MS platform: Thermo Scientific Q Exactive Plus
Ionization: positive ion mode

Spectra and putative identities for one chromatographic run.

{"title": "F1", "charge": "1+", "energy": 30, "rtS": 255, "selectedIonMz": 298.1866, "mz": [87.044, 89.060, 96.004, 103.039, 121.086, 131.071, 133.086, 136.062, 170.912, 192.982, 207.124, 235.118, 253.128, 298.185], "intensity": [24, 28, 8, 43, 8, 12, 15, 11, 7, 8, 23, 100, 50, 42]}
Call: Tentative composition C12H28NO7+.
Annotated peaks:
  87.044 C4H7O2+
  89.060 C4H9O2+
  103.039 C4H7O3+
  121.086 C5H13O3+
  131.071 C6H11O3+
  133.086 C6H13O3+
  207.124 C9H19O5+ (C3H9NO2 lost)
  235.118 C10H19O6+ (C2H9NO lost)
  253.128 C10H21O7+ (C2H7N lost)
  298.185 precursor

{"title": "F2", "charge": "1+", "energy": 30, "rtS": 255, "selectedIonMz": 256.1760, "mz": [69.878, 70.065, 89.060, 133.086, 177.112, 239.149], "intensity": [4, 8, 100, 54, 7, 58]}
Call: [M+NH4]+ of C10H22O6: pentaethylene glycol, OCCOCCOCCOCCOCCO. Class: Organooxygen compounds.
Chance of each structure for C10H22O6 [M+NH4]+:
  pentaethylene glycol, OCCOCCOCCOCCOCCO: 0.91
  not listed: 0.09
Annotated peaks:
  89.060 C4H9O2+
  133.086 C6H13O3+
  177.112 C8H17O4+ (C2H9NO2 lost)
  239.149 C10H23O6+ (NH3 lost)

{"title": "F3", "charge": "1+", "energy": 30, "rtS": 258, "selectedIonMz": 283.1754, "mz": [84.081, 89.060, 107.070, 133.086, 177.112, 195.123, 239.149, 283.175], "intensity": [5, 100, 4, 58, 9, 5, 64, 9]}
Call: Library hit: Hexaethylene glycol; C12H26O7; [M+H]+; OCCOCCOCCOCCOCCOCCO. Compound class: Organooxygen compounds.
Annotated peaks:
  89.060 C4H9O2+
  133.086 C6H13O3+
  177.112 C8H17O4+
  195.123 C8H19O5+ (C4H8O2 lost)
  239.149 C10H23O6+ (C2H4O lost)
  283.175 precursor

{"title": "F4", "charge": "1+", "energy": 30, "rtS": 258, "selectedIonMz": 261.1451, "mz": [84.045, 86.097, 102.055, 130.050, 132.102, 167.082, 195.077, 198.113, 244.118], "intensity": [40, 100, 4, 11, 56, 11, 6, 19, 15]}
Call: C11H20N2O5, seen as [M+H]+. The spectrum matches gamma-Glutamylleucine, C(C)(C)CC(NC(=O)CCC(N)C(=O)O)C(=O)O (MSI level 2). A positional isomer or stereoisomer could give the same spectrum. Class: Organic acids and derivatives > Carboxylic acids and derivatives.
Annotated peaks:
  84.045 C4H6NO+
  86.097 C5H12N+
  102.055 C4H8NO2+
  130.050 C5H8NO3+
  132.102 C6H14NO2+
  198.113 C10H16NO3+ (CH5NO2 lost)
  244.118 C11H18NO5+ (NH3 lost)

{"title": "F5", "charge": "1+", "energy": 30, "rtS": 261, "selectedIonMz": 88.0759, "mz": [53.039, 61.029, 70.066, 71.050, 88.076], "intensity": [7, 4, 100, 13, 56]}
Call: Ion C4H10NO+, likely [M+H]+ of C4H9NO; structure open.
Chance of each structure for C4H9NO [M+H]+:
  3-iminobutan-2-ol, CC(=N)C(C)O: 0.13
  4-iminobutan-2-ol, CC(O)CC=N: 0.08
  4-iminobutan-1-ol, N=CCCCO: 0.05
  not listed: 0.74
Annotated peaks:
  53.039 C4H5+ (H2O + NH3 lost)
  70.066 C4H8N+ (H2O lost)
  71.050 C4H7O+ (NH3 lost)
  88.076 precursor
